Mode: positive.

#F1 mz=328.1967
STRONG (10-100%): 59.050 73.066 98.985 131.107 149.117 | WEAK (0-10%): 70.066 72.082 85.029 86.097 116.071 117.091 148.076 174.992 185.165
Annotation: C13H30NO8+; most likely C13H26O8 as [M+NH4]+. No structure assigned. CE 27.5.
Fragment ions: 149.117: C7H17O3+ | 131.107: C7H15O2+ | 117.091: C6H13O2+ | 85.029: C4H5O2+ | 73.066: C4H9O+ | 59.050: C3H7O+

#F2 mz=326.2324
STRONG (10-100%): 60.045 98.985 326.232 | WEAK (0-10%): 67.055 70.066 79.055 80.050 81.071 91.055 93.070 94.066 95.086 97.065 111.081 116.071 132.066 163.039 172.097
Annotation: Ion formula C18H32NO4+; adduct and structure open. CE 27.5.
Fragment ions: 326.232: C18H32NO4+ (precursor) | 172.097: C8H14NO3+ | 163.039: C9H7O3+ | 132.066: C5H10NO3+ | 116.071: C5H10NO2+ | 111.081: C7H11O+ | 97.065: C6H9O+ | 95.086: C7H11+ | 94.066: C6H8N+ | 93.070: C7H9+ | 91.055: C7H7+ | 81.071: C6H9+ | 80.050: C5H6N+ | 79.055: C6H7+ | 70.066: C4H8N+ | 67.055: C5H7+ | 60.045: C2H6NO+

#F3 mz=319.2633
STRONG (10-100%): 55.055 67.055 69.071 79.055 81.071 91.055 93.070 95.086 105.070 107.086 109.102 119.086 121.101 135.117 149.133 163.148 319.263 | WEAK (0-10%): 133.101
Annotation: Ion formula C21H35O2+; adduct and structure open. CE 27.5.
Fragment ions: 319.263: C21H35O2+ (precursor) | 163.148: C12H19+ | 149.133: C11H17+ | 135.117: C10H15+ | 133.101: C10H13+ | 121.101: C9H13+ | 119.086: C9H11+ | 109.102: C8H13+ | 107.086: C8H11+ | 105.070: C8H9+ | 95.086: C7H11+ | 93.070: C7H9+ | 91.055: C7H7+ | 81.071: C6H9+ | 79.055: C6H7+ | 69.071: C5H9+ | 67.055: C5H7+ | 55.055: C4H7+

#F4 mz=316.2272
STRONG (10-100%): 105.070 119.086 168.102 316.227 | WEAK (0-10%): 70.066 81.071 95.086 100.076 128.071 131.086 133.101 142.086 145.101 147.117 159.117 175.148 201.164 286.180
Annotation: Ion formula C20H30NO2+; adduct and structure open. CE 27.5.
Fragment ions: 316.227: C20H30NO2+ (precursor) | 286.180: C18H24NO2+ | 201.164: C15H21+ | 175.148: C13H19+ | 168.102: C9H14NO2+ | 159.117: C12H15+ | 147.117: C11H15+ | 145.101: C11H13+ | 142.086: C7H12NO2+ | 133.101: C10H13+ | 131.086: C10H11+ | 128.071: C6H10NO2+ | 119.086: C9H11+ | 105.070: C8H9+ | 100.076: C5H10NO+ | 95.086: C7H11+ | 81.071: C6H9+ | 70.066: C4H8N+

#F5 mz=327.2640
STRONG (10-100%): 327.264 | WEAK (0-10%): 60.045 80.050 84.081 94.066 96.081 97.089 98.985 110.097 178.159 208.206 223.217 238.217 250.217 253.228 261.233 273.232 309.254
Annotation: C18H35N2O3+; most likely C18H34N2O3 as [M+H]+. No structure assigned. CE 27.5.
Fragment ions: 327.264: C18H35N2O3+ (precursor) | 309.254: C18H33N2O2+ | 261.233: C17H29N2+ | 253.228: C15H29N2O+ | 250.217: C16H28NO+ | 238.217: C15H28NO+ | 223.217: C14H27N2+ | 208.206: C14H26N+ | 178.159: C12H20N+ | 110.097: C7H12N+ | 96.081: C6H10N+ | 94.066: C6H8N+ | 84.081: C5H10N+ | 80.050: C5H6N+ | 60.045: C2H6NO+
Ranked candidates for C18H34N2O3 [M+H]+: OCC1NC(CCCCCCCCC2=NCCCC2)C(O)C1O (in silico) 0.17 | none of these 0.83

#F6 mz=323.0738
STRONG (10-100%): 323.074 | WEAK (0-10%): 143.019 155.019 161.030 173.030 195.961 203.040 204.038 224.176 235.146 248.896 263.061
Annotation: Unassigned. CE 27.5.

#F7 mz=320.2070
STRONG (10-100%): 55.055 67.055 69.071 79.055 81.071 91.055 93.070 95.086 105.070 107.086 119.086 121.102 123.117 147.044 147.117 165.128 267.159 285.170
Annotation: C15H30NO6+; most likely C15H26O6 as [M+NH4]+. No structure assigned. CE 27.5.
Fragment ions: 285.170: C15H25O5+ | 267.159: C15H23O4+ | 165.128: C11H17O+ | 147.117: C11H15+ | 147.044: C9H7O2+ | 123.117: C9H15+ | 121.102: C9H13+ | 119.086: C9H11+ | 107.086: C8H11+ | 105.070: C8H9+ | 95.086: C7H11+ | 93.070: C7H9+ | 91.055: C7H7+ | 81.071: C6H9+ | 79.055: C6H7+ | 69.071: C5H9+ | 67.055: C5H7+ | 55.055: C4H7+

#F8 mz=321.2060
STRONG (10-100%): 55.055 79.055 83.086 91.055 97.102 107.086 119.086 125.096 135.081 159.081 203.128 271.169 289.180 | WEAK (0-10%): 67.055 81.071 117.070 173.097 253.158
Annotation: C19H29O4+; most likely C19H28O4 as [M+H]+. No structure assigned. CE 27.5.
Fragment ions: 271.169: C18H23O2+ | 203.128: C10H19O4+ | 173.097: C12H13O+ | 159.081: C11H11O+ | 135.081: C9H11O+ | 125.096: C8H13O+ | 119.086: C9H11+ | 117.070: C9H9+ | 107.086: C8H11+ | 97.102: C7H13+ | 91.055: C7H7+ | 83.086: C6H11+ | 81.071: C6H9+ | 79.055: C6H7+ | 67.055: C5H7+ | 55.055: C4H7+

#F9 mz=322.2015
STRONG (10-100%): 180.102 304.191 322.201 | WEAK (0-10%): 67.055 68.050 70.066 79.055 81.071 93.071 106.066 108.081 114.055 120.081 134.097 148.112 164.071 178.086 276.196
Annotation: Ion formula C18H28NO4+; adduct and structure open. CE 27.5.
Fragment ions: 322.201: C18H28NO4+ (precursor) | 304.191: C18H26NO3+ | 276.196: C17H26NO2+ | 180.102: C10H14NO2+ | 178.086: C10H12NO2+ | 164.071: C9H10NO2+ | 148.112: C10H14N+ | 134.097: C9H12N+ | 120.081: C8H10N+ | 114.055: C5H8NO2+ | 108.081: C7H10N+ | 106.066: C7H8N+ | 93.071: C7H9+ | 81.071: C6H9+ | 79.055: C6H7+ | 70.066: C4H8N+ | 68.050: C4H6N+ | 67.055: C5H7+

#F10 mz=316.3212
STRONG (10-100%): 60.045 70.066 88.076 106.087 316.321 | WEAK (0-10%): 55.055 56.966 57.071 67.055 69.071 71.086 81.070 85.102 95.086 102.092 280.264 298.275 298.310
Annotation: Ion formula C19H42NO2+; adduct and structure open. CE 27.5.
Fragment ions: 316.321: C19H42NO2+ (precursor) | 106.087: C4H12NO2+ | 102.092: C5H12NO+ | 95.086: C7H11+ | 88.076: C4H10NO+ | 85.102: C6H13+ | 81.070: C6H9+ | 71.086: C5H11+ | 70.066: C4H8N+ | 69.071: C5H9+ | 67.055: C5H7+ | 60.045: C2H6NO+ | 57.071: C4H9+ | 55.055: C4H7+
Ranked candidates for C19H41NO2 [M+H]+: 2-[2-hydroxyethyl(pentadecyl)amino]ethanol, CCCCCCCCCCCCCCCN(CCO)CCO 0.45 | none of these 0.55

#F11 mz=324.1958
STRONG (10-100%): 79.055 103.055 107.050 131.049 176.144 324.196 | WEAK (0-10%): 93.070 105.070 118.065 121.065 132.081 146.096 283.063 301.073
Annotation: Ion formula C21H26NO2+; adduct and structure open. CE 27.5.
Fragment ions: 324.196: C21H26NO2+ (precursor) | 176.144: C12H18N+ | 131.049: C9H7O+ | 118.065: C8H8N+ | 107.050: C7H7O+ | 105.070: C8H9+ | 103.055: C8H7+ | 79.055: C6H7+

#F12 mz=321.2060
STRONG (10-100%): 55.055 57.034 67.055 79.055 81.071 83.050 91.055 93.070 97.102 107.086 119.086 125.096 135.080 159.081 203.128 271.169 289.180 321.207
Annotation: Ion formula C19H29O4+; adduct and structure open. CE 27.5.
Fragment ions: 321.207: C19H29O4+ (precursor) | 289.180: C18H25O3+ | 271.169: C18H23O2+ | 203.128: C10H19O4+ | 159.081: C11H11O+ | 135.080: C9H11O+ | 125.096: C8H13O+ | 119.086: C9H11+ | 107.086: C8H11+ | 97.102: C7H13+ | 93.070: C7H9+ | 91.055: C7H7+ | 83.050: C5H7O+ | 81.071: C6H9+ | 79.055: C6H7+ | 67.055: C5H7+ | 57.034: C3H5O+ | 55.055: C4H7+
Ranked candidates for C19H28O4 [M+H]+: CCC(=O)C=CC1=C(CCCCCCCC(=O)OC)C(=O)CC1 0.11 | CCC1=C(C=CC(=O)CCCCCCCC(=O)OC)CCC1=O 0.08 | none of these 0.81

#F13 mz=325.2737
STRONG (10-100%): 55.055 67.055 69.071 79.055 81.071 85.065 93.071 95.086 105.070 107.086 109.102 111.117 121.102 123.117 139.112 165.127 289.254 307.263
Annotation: Ion formula C20H37O3+; adduct and structure open. CE 27.5.
Fragment ions: 289.254: C20H33O+ | 165.127: C11H17O+ | 139.112: C9H15O+ | 123.117: C9H15+ | 121.102: C9H13+ | 111.117: C8H15+ | 109.102: C8H13+ | 107.086: C8H11+ | 105.070: C8H9+ | 95.086: C7H11+ | 93.071: C7H9+ | 85.065: C5H9O+ | 81.071: C6H9+ | 79.055: C6H7+ | 69.071: C5H9+ | 67.055: C5H7+ | 55.055: C4H7+

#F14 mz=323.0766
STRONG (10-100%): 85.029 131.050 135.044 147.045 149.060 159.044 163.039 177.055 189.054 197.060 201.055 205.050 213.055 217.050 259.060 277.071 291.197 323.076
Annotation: C15H15O8+; most likely C15H14O8 as [M+H]+. No structure assigned. CE 27.5.
Fragment ions: 323.076: C15H15O8+ (precursor) | 277.071: C14H13O6+ | 259.060: C14H11O5+ | 217.050: C12H9O4+ | 213.055: C13H9O3+ | 205.050: C11H9O4+ | 201.055: C12H9O3+ | 197.060: C13H9O2+ | 189.054: C11H9O3+ | 177.055: C10H9O3+ | 163.039: C9H7O3+ | 159.044: C10H7O2+ | 149.060: C9H9O2+ | 147.045: C9H7O2+ | 135.044: C8H7O2+ | 131.050: C9H7O+ | 85.029: C4H5O2+

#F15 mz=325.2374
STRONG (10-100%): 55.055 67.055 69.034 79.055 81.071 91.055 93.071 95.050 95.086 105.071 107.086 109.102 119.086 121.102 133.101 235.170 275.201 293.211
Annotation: Ion formula C19H33O4+; adduct and structure open. CE 27.5.
Fragment ions: 275.201: C18H27O2+ | 235.170: C15H23O2+ | 133.101: C10H13+ | 121.102: C9H13+ | 119.086: C9H11+ | 109.102: C8H13+ | 107.086: C8H11+ | 105.071: C8H9+ | 95.086: C7H11+ | 95.050: C6H7O+ | 93.071: C7H9+ | 91.055: C7H7+ | 81.071: C6H9+ | 79.055: C6H7+ | 69.034: C4H5O+ | 67.055: C5H7+ | 55.055: C4H7+

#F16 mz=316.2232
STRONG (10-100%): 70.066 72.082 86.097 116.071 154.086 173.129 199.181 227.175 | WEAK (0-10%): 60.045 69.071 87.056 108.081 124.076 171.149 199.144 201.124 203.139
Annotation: C15H30N3O4+; most likely C15H29N3O4 as [M+H]+. No structure assigned. CE 27.5.
Fragment ions: 227.175: C12H23N2O2+ | 203.139: C9H19N2O3+ | 201.124: C9H17N2O3+ | 199.181: C11H23N2O+ | 199.144: C10H19N2O2+ | 173.129: C8H17N2O2+ | 171.149: C9H19N2O+ | 154.086: C8H12NO2+ | 116.071: C5H10NO2+ | 108.081: C7H10N+ | 87.056: C3H7N2O+ | 86.097: C5H12N+ | 72.082: C4H10N+ | 70.066: C4H8N+ | 69.071: C5H9+ | 60.045: C2H6NO+

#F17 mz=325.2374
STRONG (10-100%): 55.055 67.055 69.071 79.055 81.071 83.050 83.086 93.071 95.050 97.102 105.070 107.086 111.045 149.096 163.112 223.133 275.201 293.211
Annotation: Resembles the [M+H-H2O]+ spectrum of FA 18:2;O3 (m/z 311.2217); the precursor differs by +CH2. 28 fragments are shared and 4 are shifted. That gives C19H33O4+. The formula is firmer than the structure. CE 27.5.
Fragment ions: 293.211: C18H29O3+ | 275.201: C18H27O2+ | 163.112: C11H15O+ | 149.096: C10H13O+ | 107.086: C8H11+ | 105.070: C8H9+ | 97.102: C7H13+ | 95.050: C6H7O+ | 93.071: C7H9+ | 83.086: C6H11+ | 83.050: C5H7O+ | 81.071: C6H9+ | 79.055: C6H7+ | 69.071: C5H9+ | 67.055: C5H7+ | 55.055: C4H7+

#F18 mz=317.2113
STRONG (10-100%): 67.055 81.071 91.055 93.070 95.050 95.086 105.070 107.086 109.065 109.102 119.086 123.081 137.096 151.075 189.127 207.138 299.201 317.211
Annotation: C20H29O3+; most likely C20H28O3 as [M+H]+. No structure assigned. CE 27.5.
Fragment ions: 317.211: C20H29O3+ (precursor) | 299.201: C20H27O2+ | 207.138: C13H19O2+ | 189.127: C13H17O+ | 151.075: C9H11O2+ | 137.096: C9H13O+ | 123.081: C8H11O+ | 119.086: C9H11+ | 109.102: C8H13+ | 109.065: C7H9O+ | 107.086: C8H11+ | 105.070: C8H9+ | 95.086: C7H11+ | 95.050: C6H7O+ | 93.070: C7H9+ | 91.055: C7H7+ | 81.071: C6H9+ | 67.055: C5H7+
Ranked candidates for C20H28O3 [M+H]+: hydroxyretinoate, CC(C=CC1=C(C)C(O)CCC1(C)C)=CC=CC(C)=CC(=O)O 0.18 | CC(C=CC1=C(C)C(=O)C(O)CC1(C)C)=CC=CC(C)=CCO 0.07 | CC(C=CC=C(C)C=CC(=O)C1(C)CC(O)CC1(C)C)=CC=O 0.05 | CC(C=CC=C(C)C=CC12OC1(C)CC(O)CC2(C)C)=CC=O (in silico) 0.03 | none of these 0.67

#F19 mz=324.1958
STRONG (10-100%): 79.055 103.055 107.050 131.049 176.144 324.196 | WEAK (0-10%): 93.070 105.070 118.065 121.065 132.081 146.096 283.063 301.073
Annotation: Ion formula C21H26NO2+; adduct and structure open. CE 27.5.
Fragment ions: 324.196: C21H26NO2+ (precursor) | 176.144: C12H18N+ | 131.049: C9H7O+ | 118.065: C8H8N+ | 107.050: C7H7O+ | 105.070: C8H9+ | 103.055: C8H7+ | 79.055: C6H7+

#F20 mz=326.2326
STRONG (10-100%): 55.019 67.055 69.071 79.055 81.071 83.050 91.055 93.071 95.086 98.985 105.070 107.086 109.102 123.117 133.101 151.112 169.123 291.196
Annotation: C18H32NO4+; most likely C18H28O4 as [M+NH4]+. No structure assigned. CE 27.5.
Fragment ions: 291.196: C18H27O3+ | 169.123: C10H17O2+ | 151.112: C10H15O+ | 133.101: C10H13+ | 123.117: C9H15+ | 109.102: C8H13+ | 107.086: C8H11+ | 105.070: C8H9+ | 95.086: C7H11+ | 93.071: C7H9+ | 91.055: C7H7+ | 83.050: C5H7O+ | 81.071: C6H9+ | 79.055: C6H7+ | 69.071: C5H9+ | 67.055: C5H7+ | 55.019: C3H3O+

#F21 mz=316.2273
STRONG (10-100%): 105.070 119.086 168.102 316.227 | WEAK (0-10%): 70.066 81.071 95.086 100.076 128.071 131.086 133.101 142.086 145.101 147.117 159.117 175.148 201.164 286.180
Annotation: Ion formula C20H30NO2+; adduct and structure open. CE 27.5.
Fragment ions: 316.227: C20H30NO2+ (precursor) | 286.180: C18H24NO2+ | 201.164: C15H21+ | 175.148: C13H19+ | 168.102: C9H14NO2+ | 159.117: C12H15+ | 147.117: C11H15+ | 145.101: C11H13+ | 142.086: C7H12NO2+ | 133.101: C10H13+ | 131.086: C10H11+ | 128.071: C6H10NO2+ | 119.086: C9H11+ | 105.070: C8H9+ | 100.076: C5H10NO+ | 95.086: C7H11+ | 81.071: C6H9+ | 70.066: C4H8N+

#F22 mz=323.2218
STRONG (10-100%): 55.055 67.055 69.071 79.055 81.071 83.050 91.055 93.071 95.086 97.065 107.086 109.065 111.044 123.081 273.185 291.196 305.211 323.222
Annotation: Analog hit: FA 18:3;O2 | [M+H-H2O]+ | delta +30.0106 | +CH2O. (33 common, 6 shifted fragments) That gives C19H31O4+. The scaffold is a hypothesis. CE 27.5.
Fragment ions: 323.222: C19H31O4+ (precursor) | 305.211: C19H29O3+ | 123.081: C8H11O+ | 111.044: C6H7O2+ | 109.065: C7H9O+ | 107.086: C8H11+ | 97.065: C6H9O+ | 95.086: C7H11+ | 93.071: C7H9+ | 91.055: C7H7+ | 83.050: C5H7O+ | 81.071: C6H9+ | 79.055: C6H7+ | 69.071: C5H9+ | 67.055: C5H7+ | 55.055: C4H7+

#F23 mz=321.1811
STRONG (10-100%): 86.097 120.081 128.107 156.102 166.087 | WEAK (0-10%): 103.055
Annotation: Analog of Phe-C6:0 (CCCCCC(=O)NC(Cc1ccccc1)C(=O)O); mass difference +57.0215, +C2H3NO. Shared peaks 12, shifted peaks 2. Ion C17H25N2O4+, neutral C17H24N2O4. The link is tentative. CE 27.5.
Fragment ions: 166.087: C9H12NO2+ | 156.102: C8H14NO2+ | 128.107: C7H14NO+ | 120.081: C8H10N+ | 86.097: C5H12N+

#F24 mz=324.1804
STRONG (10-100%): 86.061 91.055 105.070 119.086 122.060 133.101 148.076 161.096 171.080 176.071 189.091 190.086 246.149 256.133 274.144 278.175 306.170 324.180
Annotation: C17H26NO5+; most likely C17H25NO5 as [M+H]+. No structure assigned. CE 27.5.
Fragment ions: 324.180: C17H26NO5+ (precursor) | 306.170: C17H24NO4+ | 278.175: C16H24NO3+ | 274.144: C16H20NO3+ | 256.133: C16H18NO2+ | 246.149: C15H20NO2+ | 190.086: C11H12NO2+ | 189.091: C12H13O2+ | 176.071: C10H10NO2+ | 171.080: C12H11O+ | 161.096: C11H13O+ | 148.076: C9H10NO+ | 133.101: C10H13+ | 122.060: C7H8NO+ | 119.086: C9H11+ | 105.070: C8H9+ | 91.055: C7H7+ | 86.061: C4H8NO+

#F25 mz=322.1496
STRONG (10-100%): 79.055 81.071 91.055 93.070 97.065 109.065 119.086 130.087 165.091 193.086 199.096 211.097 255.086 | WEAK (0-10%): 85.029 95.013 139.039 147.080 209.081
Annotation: C13H24NO8+; most likely C13H20O8 as [M+NH4]+. No structure assigned. CE 27.5.
Fragment ions: 255.086: C12H15O6+ | 211.097: C11H15O4+ | 209.081: C11H13O4+ | 199.096: C10H15O4+ | 193.086: C11H13O3+ | 165.091: C10H13O2+ | 147.080: C10H11O+ | 139.039: C7H7O3+ | 119.086: C9H11+ | 109.065: C7H9O+ | 97.065: C6H9O+ | 95.013: C5H3O2+ | 93.070: C7H9+ | 91.055: C7H7+ | 85.029: C4H5O2+ | 81.071: C6H9+ | 79.055: C6H7+

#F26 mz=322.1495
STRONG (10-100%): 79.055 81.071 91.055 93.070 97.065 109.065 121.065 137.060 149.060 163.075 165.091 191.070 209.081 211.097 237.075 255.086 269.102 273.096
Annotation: C13H24NO8+; most likely C13H20O8 as [M+NH4]+. No structure assigned. CE 27.5.
Fragment ions: 255.086: C12H15O6+ | 211.097: C11H15O4+ | 209.081: C11H13O4+ | 191.070: C11H11O3+ | 165.091: C10H13O2+ | 163.075: C10H11O2+ | 149.060: C9H9O2+ | 137.060: C8H9O2+ | 121.065: C8H9O+ | 109.065: C7H9O+ | 97.065: C6H9O+ | 93.070: C7H9+ | 91.055: C7H7+ | 81.071: C6H9+ | 79.055: C6H7+

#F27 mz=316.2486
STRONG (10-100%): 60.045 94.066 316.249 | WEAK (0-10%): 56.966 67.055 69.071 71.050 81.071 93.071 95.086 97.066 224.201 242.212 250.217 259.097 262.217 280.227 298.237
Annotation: Ion formula C17H34NO4+; adduct and structure open. CE 27.5.
Fragment ions: 316.249: C17H34NO4+ (precursor) | 280.227: C17H30NO2+ | 262.217: C17H28NO+ | 250.217: C16H28NO+ | 242.212: C14H28NO2+ | 224.201: C14H26NO+ | 97.066: C6H9O+ | 95.086: C7H11+ | 94.066: C6H8N+ | 93.071: C7H9+ | 81.071: C6H9+ | 71.050: C4H7O+ | 69.071: C5H9+ | 67.055: C5H7+ | 60.045: C2H6NO+

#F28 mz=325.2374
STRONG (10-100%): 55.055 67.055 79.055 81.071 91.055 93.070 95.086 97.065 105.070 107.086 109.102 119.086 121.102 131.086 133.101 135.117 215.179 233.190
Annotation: Ion formula C19H33O4+; adduct and structure open. CE 27.5.
Fragment ions: 233.190: C16H25O+ | 215.179: C16H23+ | 135.117: C10H15+ | 133.101: C10H13+ | 131.086: C10H11+ | 121.102: C9H13+ | 119.086: C9H11+ | 109.102: C8H13+ | 107.086: C8H11+ | 105.070: C8H9+ | 97.065: C6H9O+ | 95.086: C7H11+ | 93.070: C7H9+ | 91.055: C7H7+ | 81.071: C6H9+ | 79.055: C6H7+ | 67.055: C5H7+ | 55.055: C4H7+

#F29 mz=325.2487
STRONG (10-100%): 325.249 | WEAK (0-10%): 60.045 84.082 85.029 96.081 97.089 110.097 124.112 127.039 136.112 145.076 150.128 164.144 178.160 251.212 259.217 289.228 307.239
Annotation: C18H33N2O3+; most likely C18H32N2O3 as [M+H]+. No structure assigned. CE 27.5.
Fragment ions: 325.249: C18H33N2O3+ (precursor) | 307.239: C18H31N2O2+ | 289.228: C18H29N2O+ | 259.217: C17H27N2+ | 251.212: C15H27N2O+ | 178.160: C12H20N+ | 164.144: C11H18N+ | 150.128: C10H16N+ | 145.076: C9H9N2+ | 136.112: C9H14N+ | 127.039: C6H7O3+ | 124.112: C8H14N+ | 110.097: C7H12N+ | 96.081: C6H10N+ | 85.029: C4H5O2+ | 84.082: C5H10N+ | 60.045: C2H6NO+

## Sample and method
Source given for the study: Broussonetia papyrifera
Instrument: Q Exactive
Data set: Reference metabolome of Broussonetia papyrifera, several tissues, redundant spectra removed
